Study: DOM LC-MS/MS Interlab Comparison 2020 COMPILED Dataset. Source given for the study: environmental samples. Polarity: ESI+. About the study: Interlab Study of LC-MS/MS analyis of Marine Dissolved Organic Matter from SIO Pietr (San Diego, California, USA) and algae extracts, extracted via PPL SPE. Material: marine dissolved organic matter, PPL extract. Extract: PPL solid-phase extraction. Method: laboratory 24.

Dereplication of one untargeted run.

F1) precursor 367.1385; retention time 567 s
215.1071 424 C14H15O2+
231.1017 451 C14H15O3+
243.1021 423 C15H15O3+
257.0804 515 C15H13O4+
257.1178 497 C16H17O3+
261.0754 450 C14H13O5+
275.0897 488
285.1119 667 C17H17O4+ (loss of CH6O4)
303.0853 662
303.1210 912
317.1129 400
321.0956 698
321.1336 570 C17H21O6+ (loss of CH2O2)
331.0809 426
331.1159 843
335.1247 767
349.0887 816
349.1293 999 C18H21O7+ (loss of H2O)
Ion C18H23O8+, likely [M+H]+ of C18H22O8; structure open. Confidence 0.92.
Possible structures for C18H22O8 [M+H]+ (probability): CC(O)C1OC(=O)CC2=C1C(O)C1OC(=O)C3(C)C(O)C4OC4C2(C)C13 0.06; CC(O)c1oc(=O)cc2c1CC1OC(=O)C3(C)C(O)C(O)C(O)C2(C)C13 (in silico) 0.05; not listed 0.89

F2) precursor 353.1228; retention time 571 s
201.0908 468 C13H13O2+
203.1066 304 C13H15O2+
215.1067 447 C14H15O2+
231.1013 320 C14H15O3+
243.1018 463 C15H15O3+
245.1166 353 C15H17O3+
247.0960 337 C14H15O4+
261.1125 380 C15H17O4+ (loss of C2H4O4)
271.0959 323 C16H15O4+ (loss of CH6O4)
289.1064 729 C16H17O5+ (loss of CH2O2 + H2O)
307.0810 335 C15H15O7+ (loss of C2H6O)
307.1155 666
317.0995 440
317.1379 309
321.1444 297
335.1121 999 C17H19O7+ (loss of H2O)
335.1259 448
353.1205 548 precursor
Composition C17H21O8+; not identified further. Confidence 0.99.

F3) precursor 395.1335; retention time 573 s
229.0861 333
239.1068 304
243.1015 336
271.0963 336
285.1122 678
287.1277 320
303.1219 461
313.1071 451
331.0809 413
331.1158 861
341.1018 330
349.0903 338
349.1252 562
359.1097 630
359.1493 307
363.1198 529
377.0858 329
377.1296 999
Unassigned.

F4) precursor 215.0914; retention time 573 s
71.0492 146 C4H7O+
85.0284 214 C4H5O2+
95.0492 147 C6H7O+
97.0648 132 C6H9O+
99.0440 177 C5H7O2+
109.0648 224 C7H9O+
109.1012 316 C8H13+
123.0804 339 C8H11O+ (loss of C2H4O4)
127.0754 203 C7H11O2+ (loss of C3H4O3)
127.1117 999 C8H15O+ (loss of C2O4)
137.0598 527 C8H9O2+ (loss of C2H6O3)
151.0754 268 C9H11O2+ (loss of CH2O2 + H2O)
155.0703 573 C8H11O3+ (loss of C2H4O2)
165.0547 213 C9H9O3+ (loss of CH6O2)
169.0859 432 C9H13O3+ (loss of CH2O2)
183.0653 185 C9H11O4+ (loss of CH4O)
197.0808 238 C10H13O4+ (loss of H2O)
215.0919 188 precursor
Composition C10H15O5+; not identified further. Confidence 1.00.

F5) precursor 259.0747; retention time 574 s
111.0441 62 C6H7O2+
114.0373 49 C5H8NS+
129.0544 70 C6H9O3+
142.0322 999 C6H8NOS+
147.0654 44 C6H11O4+
153.0913 33
167.0703 31
170.0269 314 C7H8NO2S+ (loss of C3H7NO2)
181.0860 44 C10H13O3+ (loss of H2N2OS)
185.0963 34
195.1017 52
199.0526 66
213.0685 134 C9H13N2O2S+ (loss of CH2O2)
213.0906 37
223.0964 33
227.0478 66 C9H11N2O3S+ (loss of CH4O)
241.1077 36
259.0749 204 precursor
Ion C10H15N2O4S+, likely [M+H]+ of C10H14N2O4S; structure open. Class: Carboxylic acids and derivatives. Confidence 0.91.

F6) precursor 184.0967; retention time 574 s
96.0807 28 C6H10N+ (loss of C3H4O3)
105.0335 110 C7H5O+ (loss of C2H9NO2)
106.0369 118
110.0601 512 C6H8NO+ (loss of C3H6O2)
123.0804 26 C8H11O+ (loss of CH3NO2)
124.0758 429 C7H10NO+ (loss of C2H4O2)
125.0598 67 C7H9O2+ (loss of C2H5NO)
134.0601 38 C8H8NO+ (loss of CH6O2)
138.0916 44 C8H12NO+ (loss of CH2O2)
138.0995 33
142.0501 53 C6H8NO3+ (loss of C3H6)
142.0863 98 C7H12NO2+ (loss of C2H2O)
149.0234 51
152.0706 563 C8H10NO2+ (loss of CH4O)
156.1024 40 C8H14NO2+ (loss of CO)
166.0863 108 C9H12NO2+ (loss of H2O)
166.0947 43
184.0969 999 precursor
Ion C9H14NO3+, likely [M+H]+ of C9H13NO3; structure open. Confidence 0.79.

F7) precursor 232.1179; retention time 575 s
60.0447 195
85.0285 355 C4H5O2+
99.0442 299 C5H7O2+
115.0390 249 C5H7O3+
127.0756 195 C7H11O2+
137.0598 289 C8H9O2+ (loss of C2H9NO3)
155.0703 888 C8H11O3+ (loss of C2H7NO2)
158.0813 226 C7H12NO3+ (loss of C3H6O2)
165.0551 421 C9H9O3+ (loss of CH9NO2)
168.0654 424 C8H10NO3+ (loss of C2H8O2)
169.0860 249 C9H13O3+ (loss of CH5NO2)
183.0652 792 C9H11O4+ (loss of CH7NO)
197.0818 299 C10H13O4+ (loss of H2O + NH3)
200.0916 342 C9H14NO4+ (loss of CH4O)
201.0757 999 C9H13O5+ (loss of CH5N)
214.0506 224
215.0918 988 C10H15O5+ (loss of NH3)
232.1188 254 precursor
Composition C10H18NO5+; not identified further. Confidence 1.00.

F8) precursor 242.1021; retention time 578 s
122.0963 42 C8H12N+
150.0550 78 C8H8NO2+ (loss of C3H8O3)
152.0706 123 C8H10NO2+ (loss of C3H6O3)
164.0705 214 C9H10NO2+ (loss of C2H6O3)
165.0913 47 C10H13O2+ (loss of CH3NO3)
168.0656 39
182.0814 172 C9H12NO3+ (loss of C2H4O2)
182.1177 47
196.0968 80 C10H14NO3+ (loss of CH2O2)
198.1026 159
200.0921 36
209.0691 69
210.0752 65 C10H12NO4+ (loss of CH4O)
210.1122 37
212.0915 37
224.0917 999 C11H14NO4+ (loss of H2O)
224.1267 58
242.1021 143 precursor
Ion C11H16NO5+, likely [M+H]+ of C11H15NO5; structure open. Confidence 0.98.
